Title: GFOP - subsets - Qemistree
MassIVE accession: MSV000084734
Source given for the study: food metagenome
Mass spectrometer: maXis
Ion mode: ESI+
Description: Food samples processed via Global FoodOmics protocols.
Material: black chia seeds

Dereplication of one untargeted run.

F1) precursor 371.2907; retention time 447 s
strong (>30%): 133.061 [C4H9N2O3+] 256.264 [C16H34NO+]
medium (5-30%): 85.103 87.055 [C3H7N2O+] 88.040 [C3H6NO2+] 95.086 [C7H11+] 109.100 116.034 [C4H6NO3+] 239.237 [C16H31O+] 257.269 354.263 [C20H36NO4+]
weak (<5%): 74.024 81.071 [C6H9+] 83.086 [C6H11+] 98.023 [C4H4NO2+] 134.062 221.227 [C16H29+]
Assignment: Level 2: C20H38N2O4 | [M+H]+ | CCCCCCCCCCCCCCCC(=O)NC(CC(N)=O)C(=O)O Branching and double-bond position are not determined by this spectrum.

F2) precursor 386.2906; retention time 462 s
strong (>30%): 84.045 [C4H6NO+] 130.050 [C5H8NO3+] 148.062
medium (5-30%): 85.102 [C6H13+] 95.084 102.055 [C4H8NO2+] 149.064
weak (<5%): 130.025 131.055
Assignment: C21H39NO5, [M+H]+, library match (level 2). SMILES C(CCCCCCCCC)CCCCCC(=O)NC(CCC(=O)O)C(=O)O Chain, branch and double-bond positions are not determined.

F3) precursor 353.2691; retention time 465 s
strong (>30%): 95.086 [C7H11+] 107.086 [C8H11+] 121.101 [C9H13+] 135.117 [C10H15+] 149.132 [C11H17+] 261.222 [C18H29O+]
medium (5-30%): 67.055 [C5H7+] 79.055 [C6H7+] 81.070 [C6H9+] 91.054 [C7H7+] 93.071 [C7H9+] 105.070 [C8H9+] 109.101 [C8H13+] 117.070 [C9H9+] 119.086 [C9H11+] 123.117 [C9H15+] 131.085 [C10H11+] 133.101 [C10H13+] 145.101 [C11H13+] 147.117 [C11H15+] 159.117 [C12H15+] 161.133 [C12H17+] 163.148 [C12H19+] 173.132 [C13H17+] 187.149 [C14H19+] 243.211 [C18H27+] 262.225 353.269 [C21H37O4+ (precursor)]
Assignment: Ion C21H37O4+, likely [M+H]+ of C21H36O4; structure open. Estimated probability 0.98.

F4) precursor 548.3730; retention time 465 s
strong (>30%): 184.074 [C5H15NO4P+] 196.112 [C14H14N+] 317.179 335.189 372.242 372.743
medium (5-30%): 104.107 [C5H14NO+] 121.102 [C9H13+] 131.001 149.012 167.024 205.118 242.135 261.220 318.182 335.260 336.193 373.245 391.217 545.307
weak (<5%): 109.101 124.999 135.116 149.133 185.079 197.114 532.379 546.309
Assignment: Fragments are those of a lysophosphatidylcholine. Mass fits LPC 20:2, C28H54NO7P, as [M+H]+.

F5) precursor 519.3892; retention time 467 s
strong (>30%): 371.316 [C22H43O4+] 409.332 [C25H45O4+] 427.342 [C25H47O5+] 501.379 [C28H53O7+] 517.371
medium (5-30%): 95.086 [C7H11+] 97.101 [C7H13+] 109.102 [C8H13+] 121.101 [C9H13+] 123.117 [C9H15+] 125.096 [C8H13O+] 135.117 [C10H15+] 139.112 [C9H15O+] 149.133 [C11H17+] 153.127 [C10H17O+] 163.149 [C12H19+] 167.144 [C11H19O+] 177.055 [C10H9O3+] 184.073 [C9H12O4+•] 289.288 307.300 [C21H39O+] 317.286 335.296 336.299 372.322 410.335 428.346 502.380
Assignment: Ion C28H55O8+, likely [M+H]+ of C28H54O8; structure open. Estimated probability 0.92.
Structure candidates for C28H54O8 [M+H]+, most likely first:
- O=C(CCCCCCCCCCCCCCCCCCCCC(=O)OCC(O)CO)OCC(O)CO (in silico) 0.14
- CC(C)CCCCCCCCCCCCCCCC(CC(=O)OCC(O)CO)C(=O)OCC(O)CO 0.03
- O=C(CCCCCCCCCCCCCCCCCCCCC(=O)OC(CO)CO)OC(CO)CO (in silico) 0.03
- none of these 0.80

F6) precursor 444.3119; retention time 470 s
strong (>30%): 136.075 [C8H10NO+] 165.055 [C9H9O3+] 182.082 [C9H12NO3+]
medium (5-30%): 119.050 [C8H7O+] 123.045 [C7H7O2+] 137.077 166.057 183.084
weak (<5%): 147.045 [C9H7O2+]
Assignment: [M+H]+ of FA 18:2 amide of tyrosine, C27H41NO4; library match, given at the level the spectrum supports. The chain is known only by its carbons and double bonds.

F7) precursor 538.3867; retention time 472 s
strong (>30%): 184.074 [C5H15NO4P+] 538.387 [C27H57NO7P+ (precursor)]
medium (5-30%): 104.107 [C5H14NO+] 185.077 520.376 [C27H55NO6P+]
weak (<5%): 125.000 258.110 355.322 [C22H43O3+]
Assignment: LPC 19:0, C27H56NO7P, [M+H]+; lysophosphatidylcholine by its class-specific fragments. The spectrum gives chain length, not branching or attachment site.

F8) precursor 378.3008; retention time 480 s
strong (>30%): 72.081 [C4H10N+] 118.086 [C5H12NO2+]
medium (5-30%): 79.054 [C6H7+] 81.072 91.053 93.071 95.086 [C7H11+] 105.072 107.088 109.099 117.068 119.087 121.101 [C9H13+] 131.086 [C10H11+] 133.099 135.116 [C10H15+] 137.098 145.100 [C11H13+] 146.107 147.116 [C11H15+] 149.132 [C11H17+] 159.117 [C12H15+] 161.133 [C12H17+] 163.149 [C12H19+] 187.148 [C14H19+] 201.163 [C15H21+] 243.211 [C18H27+] 261.223 [C18H29O+]
Assignment: The ion is C23H40NO3+. Estimated probability 1.00.

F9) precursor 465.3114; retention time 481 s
strong (>30%): 159.092 [C10H11N2+] 188.071 [C11H10NO2+]
medium (5-30%): 132.081 [C9H10N+] 144.081 [C10H10N+] 146.059 189.074 205.097 [C11H13N2O2+]
weak (<5%): 130.065 [C9H8N+] 160.094
Assignment: The ion is C29H41N2O3+. Estimated probability 1.00.

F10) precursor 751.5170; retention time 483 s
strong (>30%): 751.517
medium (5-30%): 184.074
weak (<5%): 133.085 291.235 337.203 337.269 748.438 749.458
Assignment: No confident match or formula.

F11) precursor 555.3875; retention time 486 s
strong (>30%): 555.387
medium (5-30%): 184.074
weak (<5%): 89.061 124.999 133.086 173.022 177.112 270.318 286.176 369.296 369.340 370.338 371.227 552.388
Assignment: No annotation.

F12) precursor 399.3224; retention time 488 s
strong (>30%): 133.061 [C4H9N2O3+] 284.295 [C18H38NO+]
medium (5-30%): 81.071 87.056 88.040 [C3H6NO2+] 95.088 99.008 [C4H3O3+] 109.102 [C8H13+] 116.035 [C4H6NO3+] 123.118 134.064 184.073 267.271 284.254 285.302 382.295 [C22H40NO4+]
weak (<5%): 354.301 [C21H40NO3+]
Assignment: C22H42N2O4, [M+H]+, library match (level 2). SMILES CCCCCCCCCCCCCCCCCC(=O)NC(CC(N)=O)C(=O)O Chain isomers are possible.

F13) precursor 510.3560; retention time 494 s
strong (>30%): 369.337 [C23H45O3+]
medium (5-30%): 338.344 370.341
weak (<5%): 155.009 339.345 371.343
Assignment: LPE 20:0, C25H52NO7P, [M+H]+; lysophosphatidylethanolamine by its class-specific fragments. The spectrum gives chain length, not branching or attachment site.

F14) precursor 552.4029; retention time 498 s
strong (>30%): 184.074 [C5H15NO4P+] 552.402 [C28H59NO7P+ (precursor)]
medium (5-30%): 104.107 [C5H14NO+] 185.077 534.392 [C28H57NO6P+]
weak (<5%): 125.000 258.110 369.336 [C23H45O3+]
Assignment: [M+H]+ of LPC 20:0, C28H58NO7P (rule-based lipid annotation). The spectrum gives chain length, not branching or attachment site.

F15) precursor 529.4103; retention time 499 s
strong (>30%): 95.086 [C7H11+] 109.101 [C8H13+] 121.101 [C9H13+] 135.117 [C10H15+] 335.331 [C23H43O+] 345.316 363.326 [C24H43O2+] 399.347 [C24H47O4+] 437.363 [C27H49O4+] 455.374 [C27H51O5+] 529.410 [C30H57O7+ (precursor)]
medium (5-30%): 81.070 [C6H9+] 83.086 [C6H11+] 97.102 [C7H13+] 111.117 [C8H15+] 123.117 [C9H15+] 125.096 [C8H13O+] 137.132 [C10H17+] 139.112 [C9H15O+] 149.132 [C11H17+] 153.128 [C10H17O+] 163.148 [C12H19+] 167.143 [C11H19O+] 317.320 [C23H41+] 364.329 400.351 438.367 456.377
Assignment: Ion formula probably C30H57O7+. Estimated probability 0.56.

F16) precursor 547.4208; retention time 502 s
strong (>30%): 437.363 [C27H49O4+] 455.373 [C27H51O5+] 456.376 529.410 [C30H57O7+]
medium (5-30%): 95.086 [C7H11+] 97.102 [C7H13+] 109.102 [C8H13+] 121.102 [C9H13+] 123.117 [C9H15+] 135.117 [C10H15+] 139.112 [C9H15O+] 149.132 [C11H17+] 153.127 [C10H17O+] 163.149 [C12H19+] 184.073 317.321 335.332 [C23H43O+] 345.316 363.326 364.328 399.347 [C24H47O4+] 400.350 438.365 457.380 530.413
weak (<5%): 167.143 [C11H19O+] 177.164 [C13H21+] 439.370
Assignment: Ion C30H59O8+, likely [M+H]+ of C30H58O8; structure open. Likely class: Glycerolipids. Estimated probability 0.99.
Structure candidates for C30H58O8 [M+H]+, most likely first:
- bis(2,3-dihydroxypropyl) tetracosanedioate, O=C(CCCCCCCCCCCCCCCCCCCCCCC(=O)OCC(O)CO)OCC(O)CO 0.45
- none of these 0.55

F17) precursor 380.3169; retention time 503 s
strong (>30%): 72.081 [C4H10N+] 118.086 [C5H12NO2+]
medium (5-30%): 67.057 73.084 81.070 [C6H9+] 95.086 [C7H11+] 107.085 [C8H11+] 109.103 119.084 123.115 133.098 137.136 147.118 [C11H15+] 149.132 [C11H17+] 263.237 [C18H31O+] 320.332 362.355
Assignment: Ion C23H42NO3+, likely [M+H]+ of C23H41NO3; structure open. Likely class: Carboxylic acids and derivatives. Estimated probability 0.92.

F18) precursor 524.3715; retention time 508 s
strong (>30%): 383.352 [C24H47O3+]
medium (5-30%): 95.088 109.102 [C8H13+] 121.102 [C9H13+] 135.114 149.134 155.011 [C3H8O5P+] 173.020 184.071 317.323 335.331 [C23H43O+] 352.357 [C23H46NO+] 363.327 [C24H43O2+] 365.106 384.356 385.358 399.349 [C24H47O4+] 437.362 455.371 522.595
weak (<5%): 83.086 [C6H11+] 97.101 [C7H13+] 98.985 [H4O4P+] 107.086 [C8H11+] 123.112 137.132 [C10H17+] 167.142 [C11H19O+] 381.342
Assignment: The ion is C26H55NO7P+. Likely class: Glycerophospholipids. Estimated probability 0.98.

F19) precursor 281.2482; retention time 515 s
strong (>30%): 81.070 [C6H9+] 83.085 [C6H11+] 93.071 [C7H9+] 95.086 [C7H11+] 97.101 [C7H13+] 105.070 [C8H9+] 107.086 [C8H11+] 109.102 [C8H13+] 119.085 121.101 [C9H13+] 123.117 [C9H15+] 133.101 [C10H13+] 135.118 147.117 [C11H15+] 161.133 163.149 [C12H19+] 175.148 245.227 [C18H29+]
medium (5-30%): 69.071 [C5H9+] 91.055 [C7H7+] 97.067 111.116 [C8H15+] 137.098 137.133 [C10H17+] 149.133 [C11H17+] 151.112 [C10H15O+] 151.150 189.160
Assignment: The ion is C18H33O2+. Estimated probability 1.00.

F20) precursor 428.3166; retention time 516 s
strong (>30%): 120.081 [C8H10N+] 166.086 [C9H12NO2+]
medium (5-30%): 103.056 121.085
weak (<5%): 95.085 [C7H11+] 107.048 [C7H7O+]
Assignment: FA 18:2 amide of phenylalanine, C27H41NO3, [M+H]+ (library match). Double-bond position and branching are not determined.

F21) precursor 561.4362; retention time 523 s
strong (>30%): 377.343 413.362 [C25H49O4+] 451.379 [C28H51O4+] 452.381 469.389 [C28H53O5+] 543.425 [C31H59O7+]
medium (5-30%): 95.086 [C7H11+] 97.102 [C7H13+] 109.101 [C8H13+] 111.117 [C8H15+] 121.102 [C9H13+] 123.116 [C9H15+] 135.116 [C10H15+] 139.111 [C9H15O+] 149.133 [C11H17+] 153.128 [C10H17O+] 163.149 [C12H19+] 331.338 349.347 [C24H45O+] 359.331 378.345 414.367 453.385 470.392 471.395 544.428
weak (<5%): 181.159 [C12H21O+] 350.349
Assignment: Ion C31H61O8+, likely [M+H]+ of C31H60O8; structure open. Estimated probability 0.93.
Structure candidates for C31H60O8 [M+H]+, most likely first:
- O=C(CCCCCCCCCCCCCCCCCCCCCCCC(=O)OCC(O)CO)OCC(O)CO (in silico) 0.16
- O=C(CCCCCCCCCCCCCCCCCCCCCCCC(=O)OC(CO)CO)OC(CO)CO (in silico) 0.05
- none of these 0.79

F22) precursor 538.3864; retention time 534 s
strong (>30%): 397.369 [C25H49O3+] 398.373
medium (5-30%): 366.374 [C24H48NO+] 367.379
weak (<5%): 155.012 216.065 399.371
Assignment: Fragments are those of a lysophosphatidylethanolamine. Mass fits LPE 22:0, C27H56NO7P, as [M+H]+.
